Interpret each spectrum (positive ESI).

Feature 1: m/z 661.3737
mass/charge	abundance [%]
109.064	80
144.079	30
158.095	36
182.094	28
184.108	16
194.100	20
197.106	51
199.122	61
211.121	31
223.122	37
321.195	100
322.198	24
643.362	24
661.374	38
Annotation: Putatively Villalstonine (C41H48N4O4, [M+H]+): CC=C1CN2CCC34CC5C6CC7c8c(c9ccccc9n8C)CC(C6COC5(C)OC35C2CC1C(C(=O)OC)N5c1ccccc14)N7C Regioisomers cannot be ruled out by MS2.
Assigned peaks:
m/z 109.064 C7H9O+
m/z 144.079 C10H10N+
m/z 158.095 C11H12N+
m/z 184.108 C8H14N3O2+
m/z 197.106 C13H13N2+
m/z 199.122 C13H15N2+
m/z 211.121 C14H15N2+
m/z 223.122 C15H15N2+
m/z 643.362 C41H47N4O3+ loss of H2O
m/z 661.374 C41H49N4O4+ precursor

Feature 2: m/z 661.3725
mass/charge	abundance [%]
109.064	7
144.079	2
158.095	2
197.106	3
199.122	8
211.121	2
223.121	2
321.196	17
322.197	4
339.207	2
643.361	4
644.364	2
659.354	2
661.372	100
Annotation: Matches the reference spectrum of Villalstonine. Formula C41H48N4O4, ion [M+H]+, structure CC=C1CN2CCC34CC5C6CC7c8c(c9ccccc9n8C)CC(C6COC5(C)OC35C2CC1C(C(=O)OC)N5c1ccccc14)N7C.
Assigned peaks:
m/z 197.106 C13H13N2+
m/z 199.122 C13H15N2+
m/z 211.121 C14H15N2+
m/z 223.121 C15H15N2+
m/z 321.196 C21H25N2O+
m/z 339.207 C21H27N2O2+
m/z 643.361 C41H47N4O3+ loss of H2O
m/z 661.372 C41H49N4O4+ precursor

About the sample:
Preparation in this study: Each purified alkaloid diluted to 1 mg/mL in methanol; Agilent 1260 HPLC with 6530 ESI-Q-TOF, positive mode, Sunfire C18 column, water/methanol gradient with 0.1% formic acid, MS/MS at 30, 50 and 70 eV.
Sample: run type: standard; material: pure compound standard: Villalstonine; extract: methanol; method: LC-ESI-QTOF positive mode, C18, MS/MS 30/50/70 eV
Study: MetaboLights MTBLS142 - GNPS Collected tandem mass spectrometry data on monoterpene indole alkaloids from natural product chemistry research
Accession: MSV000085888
